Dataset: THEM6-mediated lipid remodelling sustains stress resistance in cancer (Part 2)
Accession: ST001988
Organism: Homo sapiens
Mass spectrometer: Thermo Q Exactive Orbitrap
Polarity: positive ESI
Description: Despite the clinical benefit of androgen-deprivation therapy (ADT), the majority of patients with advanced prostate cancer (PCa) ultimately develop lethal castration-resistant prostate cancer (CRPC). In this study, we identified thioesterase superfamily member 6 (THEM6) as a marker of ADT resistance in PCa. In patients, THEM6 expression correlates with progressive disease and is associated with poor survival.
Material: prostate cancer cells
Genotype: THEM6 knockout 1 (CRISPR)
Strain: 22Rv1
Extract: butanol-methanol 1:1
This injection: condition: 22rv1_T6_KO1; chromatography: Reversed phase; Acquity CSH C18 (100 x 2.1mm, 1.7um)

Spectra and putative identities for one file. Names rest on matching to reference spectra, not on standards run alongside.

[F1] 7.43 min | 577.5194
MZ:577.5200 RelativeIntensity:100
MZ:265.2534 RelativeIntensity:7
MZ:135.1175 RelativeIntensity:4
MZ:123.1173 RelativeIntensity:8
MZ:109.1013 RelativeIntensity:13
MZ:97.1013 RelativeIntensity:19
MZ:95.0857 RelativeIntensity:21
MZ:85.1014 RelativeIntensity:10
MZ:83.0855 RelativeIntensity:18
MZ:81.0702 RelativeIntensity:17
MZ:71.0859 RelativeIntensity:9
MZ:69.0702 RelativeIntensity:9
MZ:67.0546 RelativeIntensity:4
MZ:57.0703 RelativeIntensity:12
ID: Peaks explained: 109.1013 C8H13+, 97.1013 C7H13+, 95.0857 C7H11+, 83.0855 C6H11+, 81.0702 C6H9+, 57.0703 C4H9+. Composition C37H69O4+; not identified further. Class: Glycerolipids. (p = 1.00)

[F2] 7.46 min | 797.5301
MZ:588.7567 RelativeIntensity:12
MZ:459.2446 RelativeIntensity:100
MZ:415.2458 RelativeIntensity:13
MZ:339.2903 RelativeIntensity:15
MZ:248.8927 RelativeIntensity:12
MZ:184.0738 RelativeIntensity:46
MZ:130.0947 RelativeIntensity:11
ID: Not annotated.

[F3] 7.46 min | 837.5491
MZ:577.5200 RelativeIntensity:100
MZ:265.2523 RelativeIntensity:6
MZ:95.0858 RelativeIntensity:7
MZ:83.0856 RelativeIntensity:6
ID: Fragments: 577.5200 C37H69O4+, 265.2523 C18H33O+, 95.0858 C7H11+, 83.0856 C6H11+. Likely formula C43H81O13P ([M+H]+, ion C43H82O13P+). Class: Glycerophospholipids. (p = 0.97)

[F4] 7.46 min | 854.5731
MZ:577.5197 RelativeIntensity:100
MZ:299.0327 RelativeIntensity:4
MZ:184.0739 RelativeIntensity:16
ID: Peaks explained: 577.5197 C37H69O4+, 299.0327 C12H12O7P+. PI 34:1, C43H81O13P, [M+NH4]+; phosphatidylinositol by its class-specific fragments.

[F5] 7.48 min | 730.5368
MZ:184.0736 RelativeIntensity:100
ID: Composition C40H77NO8P+; not identified further. Class: Glycerophospholipids. (p = 0.91)

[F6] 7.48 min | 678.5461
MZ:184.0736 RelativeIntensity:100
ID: Level 3: PC O-29:0 | C37H76NO7P | [M+H]+.

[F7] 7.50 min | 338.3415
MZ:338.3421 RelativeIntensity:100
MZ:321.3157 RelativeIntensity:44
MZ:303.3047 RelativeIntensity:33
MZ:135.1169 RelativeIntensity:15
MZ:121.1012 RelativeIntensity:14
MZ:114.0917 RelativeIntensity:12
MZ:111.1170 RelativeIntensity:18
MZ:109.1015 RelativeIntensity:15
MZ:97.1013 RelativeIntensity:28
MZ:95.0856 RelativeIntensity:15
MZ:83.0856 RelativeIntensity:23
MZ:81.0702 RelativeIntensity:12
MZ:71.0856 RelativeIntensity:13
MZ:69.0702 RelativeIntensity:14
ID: Fragment formulas: 321.3157 C22H41O+, 303.3047 C22H39+, 97.1013 C7H13+. [M+H]+ of FA 22:1 amide, C22H43NO; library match, given at the level the spectrum supports. Compound class: fatty acid amide.

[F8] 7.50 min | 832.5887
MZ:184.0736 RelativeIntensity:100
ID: phosphatidylcholine; PC 40:7; C48H82NO8P; [M+H]+.

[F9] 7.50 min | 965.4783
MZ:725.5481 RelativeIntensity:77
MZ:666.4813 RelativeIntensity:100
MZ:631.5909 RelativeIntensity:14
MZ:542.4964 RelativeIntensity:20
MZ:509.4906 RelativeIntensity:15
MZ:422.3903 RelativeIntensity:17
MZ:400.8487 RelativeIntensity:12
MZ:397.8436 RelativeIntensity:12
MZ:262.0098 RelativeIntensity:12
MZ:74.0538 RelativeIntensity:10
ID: No annotation.

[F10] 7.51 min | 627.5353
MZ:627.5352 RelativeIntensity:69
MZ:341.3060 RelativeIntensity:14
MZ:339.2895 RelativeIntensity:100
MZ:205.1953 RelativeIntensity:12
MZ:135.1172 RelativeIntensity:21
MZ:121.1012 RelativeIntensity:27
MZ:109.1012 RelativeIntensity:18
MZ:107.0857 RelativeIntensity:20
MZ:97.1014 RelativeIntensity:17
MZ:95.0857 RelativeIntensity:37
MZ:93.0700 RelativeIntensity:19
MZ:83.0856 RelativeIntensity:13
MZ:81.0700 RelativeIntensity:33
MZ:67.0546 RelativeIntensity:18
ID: Main product ions: 339.2895 C21H39O3+, 135.1172 C10H15+, 121.1012 C9H13+, 107.0857 C8H11+, 95.0857 C7H11+, 81.0700 C6H9+. Likely formula C41H72O5 ([M+H-H2O]+, ion C41H71O4+). Class: Glycerolipids. (p = 0.96)

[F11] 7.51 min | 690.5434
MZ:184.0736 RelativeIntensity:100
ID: [M+H]+ of PC O-30:1, C38H76NO7P (rule-based lipid annotation).

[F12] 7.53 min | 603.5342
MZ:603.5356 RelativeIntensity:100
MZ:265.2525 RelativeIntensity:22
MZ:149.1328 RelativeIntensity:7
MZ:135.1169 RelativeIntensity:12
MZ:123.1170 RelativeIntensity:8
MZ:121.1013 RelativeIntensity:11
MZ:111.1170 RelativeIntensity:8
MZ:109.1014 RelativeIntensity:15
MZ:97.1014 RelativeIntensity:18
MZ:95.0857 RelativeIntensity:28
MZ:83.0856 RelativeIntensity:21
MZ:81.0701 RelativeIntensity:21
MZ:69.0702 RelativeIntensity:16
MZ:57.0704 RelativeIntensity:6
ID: Composition C39H71O4+; not identified further. Class: Glycerolipids. (p = 1.00)

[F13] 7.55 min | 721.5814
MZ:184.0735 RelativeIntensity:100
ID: Unknown.

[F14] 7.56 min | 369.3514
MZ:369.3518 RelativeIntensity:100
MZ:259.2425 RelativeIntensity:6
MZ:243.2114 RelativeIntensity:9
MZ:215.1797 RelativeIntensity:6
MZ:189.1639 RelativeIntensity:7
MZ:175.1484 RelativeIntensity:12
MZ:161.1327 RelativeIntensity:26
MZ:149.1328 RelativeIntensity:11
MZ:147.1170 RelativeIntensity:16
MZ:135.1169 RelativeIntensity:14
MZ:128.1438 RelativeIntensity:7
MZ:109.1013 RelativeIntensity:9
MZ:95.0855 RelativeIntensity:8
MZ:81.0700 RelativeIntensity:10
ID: Assigned ions: 161.1327 C12H17+, 147.1170 C11H15+, 135.1169 C10H15+. Composition C27H45+; not identified further. Class: Steroids and steroid derivatives. (p = 1.00)

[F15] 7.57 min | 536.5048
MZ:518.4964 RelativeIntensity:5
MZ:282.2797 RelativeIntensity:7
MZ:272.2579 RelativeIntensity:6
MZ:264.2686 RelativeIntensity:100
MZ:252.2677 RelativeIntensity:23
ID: Fragments: 282.2797 C18H36NO+, 272.2579 C16H34NO2+, 264.2686 C18H34N+. Fragments are those of a ceramide. Mass fits Cer 18:1;O2/16:1, C34H65NO3, as [M+H]+.

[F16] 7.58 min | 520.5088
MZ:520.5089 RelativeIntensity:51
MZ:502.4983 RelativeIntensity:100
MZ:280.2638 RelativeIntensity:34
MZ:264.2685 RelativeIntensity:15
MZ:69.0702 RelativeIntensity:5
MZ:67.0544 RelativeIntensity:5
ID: Main product ions: 502.4983 C34H64NO+, 280.2638 C18H34NO+, 264.2685 C18H34N+, 67.0544 C5H7+. Composition C34H66NO2+; not identified further. (p = 0.97)

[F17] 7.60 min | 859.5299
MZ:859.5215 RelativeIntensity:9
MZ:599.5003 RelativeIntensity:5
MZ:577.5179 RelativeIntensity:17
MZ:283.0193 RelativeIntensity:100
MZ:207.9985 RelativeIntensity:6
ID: Lipid PI 34:1 (C43H81O13P, [M+Na]+); chains and positions are not fixed. (p = 0.97)

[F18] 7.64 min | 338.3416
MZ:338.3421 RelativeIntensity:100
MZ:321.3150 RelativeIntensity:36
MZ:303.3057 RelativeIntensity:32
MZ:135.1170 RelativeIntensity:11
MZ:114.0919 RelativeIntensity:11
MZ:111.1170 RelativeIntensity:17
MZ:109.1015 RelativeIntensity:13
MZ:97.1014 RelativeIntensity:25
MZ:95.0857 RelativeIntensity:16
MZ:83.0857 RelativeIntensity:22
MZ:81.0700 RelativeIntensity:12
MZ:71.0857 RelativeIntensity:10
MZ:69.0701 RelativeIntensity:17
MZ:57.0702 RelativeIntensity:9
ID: Fragment formulas: 321.3150 C22H41O+, 303.3057 C22H39+. C22H43NO, seen as [M+H]+: FA 22:1 amide.

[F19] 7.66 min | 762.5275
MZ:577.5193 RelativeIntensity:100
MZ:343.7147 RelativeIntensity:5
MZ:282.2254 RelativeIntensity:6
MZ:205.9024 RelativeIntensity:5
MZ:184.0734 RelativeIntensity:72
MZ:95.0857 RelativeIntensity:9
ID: Fragments: 577.5193 C37H69O4+, 95.0857 C7H11+. Lipid: PS 34:1 (C40H76NO10P, [M+H]+). Sum composition; the individual chains are not resolved.

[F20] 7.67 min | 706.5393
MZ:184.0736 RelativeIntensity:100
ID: Lipid PC 30:0 (C38H76NO8P, [M+H]+); chains and positions are not fixed. (p = 0.90)

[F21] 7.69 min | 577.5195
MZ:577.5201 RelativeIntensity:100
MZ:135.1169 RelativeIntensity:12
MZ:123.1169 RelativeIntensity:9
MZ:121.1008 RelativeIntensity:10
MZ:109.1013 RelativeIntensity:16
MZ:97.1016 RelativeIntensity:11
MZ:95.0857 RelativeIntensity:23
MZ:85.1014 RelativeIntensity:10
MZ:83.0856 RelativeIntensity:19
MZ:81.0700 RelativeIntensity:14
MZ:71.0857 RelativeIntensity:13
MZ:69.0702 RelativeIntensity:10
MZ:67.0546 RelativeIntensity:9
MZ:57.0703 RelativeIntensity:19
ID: Assigned ions: 109.1013 C8H13+, 95.0857 C7H11+, 83.0856 C6H11+, 81.0700 C6H9+, 71.0857 C5H11+, 57.0703 C4H9+. Composition C37H69O4+; not identified further. Class: Glycerolipids. (p = 1.00)

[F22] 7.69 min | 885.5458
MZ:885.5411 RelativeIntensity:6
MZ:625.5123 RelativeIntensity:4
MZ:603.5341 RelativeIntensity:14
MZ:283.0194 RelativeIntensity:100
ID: Likely formula C45H83O13P ([M+Na]+, ion C45H83NaO13P+). Class: Glycerophospholipids. (p = 0.94)

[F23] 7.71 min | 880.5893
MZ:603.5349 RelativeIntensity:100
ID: PI 36:2, C45H83O13P, [M+NH4]+; phosphatidylinositol by its class-specific fragments.

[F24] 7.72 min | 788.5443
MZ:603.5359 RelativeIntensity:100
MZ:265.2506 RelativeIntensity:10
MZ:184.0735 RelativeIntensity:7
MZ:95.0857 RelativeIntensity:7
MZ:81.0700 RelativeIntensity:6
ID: Level 3: PS 36:2 | C42H78NO10P | [M+H]+. Only the total of carbons and double bonds is known.

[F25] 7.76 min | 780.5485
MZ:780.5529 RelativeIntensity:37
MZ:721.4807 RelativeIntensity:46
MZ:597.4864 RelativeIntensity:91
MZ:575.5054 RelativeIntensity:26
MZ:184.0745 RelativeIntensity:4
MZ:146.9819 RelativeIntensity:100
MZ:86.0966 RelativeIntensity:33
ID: Fragment formulas: 721.4807 C39H71NaO8P+, 146.9819 C2H5NaO4P+, 86.0966 C5H12N+. Likely formula C42H80NO8P ([M+Na]+, ion C42H80NNaO8P+). Class: Glycerophospholipids. (p = 0.98)

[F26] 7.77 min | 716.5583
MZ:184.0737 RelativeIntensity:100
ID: Lipid: PC O-32:2 (C40H78NO7P, [M+H]+).

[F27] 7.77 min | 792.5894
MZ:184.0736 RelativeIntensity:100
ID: ether phosphatidylcholine; PC O-38:6; C46H82NO7P; [M+H]+.

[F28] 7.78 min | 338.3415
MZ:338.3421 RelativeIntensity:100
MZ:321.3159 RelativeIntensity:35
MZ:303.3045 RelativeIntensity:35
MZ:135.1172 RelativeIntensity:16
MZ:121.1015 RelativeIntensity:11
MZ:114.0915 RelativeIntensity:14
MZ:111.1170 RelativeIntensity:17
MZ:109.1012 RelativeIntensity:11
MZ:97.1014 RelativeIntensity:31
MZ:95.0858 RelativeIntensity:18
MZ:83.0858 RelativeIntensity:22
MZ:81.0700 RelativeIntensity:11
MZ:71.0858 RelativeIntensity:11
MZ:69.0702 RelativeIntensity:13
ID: Peaks explained: 321.3159 C22H41O+, 303.3045 C22H39+, 111.1170 C8H15+, 97.1014 C7H13+, 95.0858 C7H11+, 83.0858 C6H11+. Composition C22H44NO+; not identified further. Class: Fatty Acyls. Possibly formed in the source. (p = 1.00)

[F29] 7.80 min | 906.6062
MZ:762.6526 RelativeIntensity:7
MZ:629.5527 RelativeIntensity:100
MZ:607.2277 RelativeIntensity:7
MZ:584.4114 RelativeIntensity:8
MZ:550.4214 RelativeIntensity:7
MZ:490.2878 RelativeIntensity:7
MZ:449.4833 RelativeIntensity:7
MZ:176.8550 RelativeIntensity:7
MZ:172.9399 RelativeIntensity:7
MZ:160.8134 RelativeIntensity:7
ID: Lipid: PI 38:3 (C47H85O13P, [M+NH4]+).

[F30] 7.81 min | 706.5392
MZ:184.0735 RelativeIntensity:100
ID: Likely formula C38H76NO8P ([M+H]+, ion C38H77NO8P+). (p = 0.97)
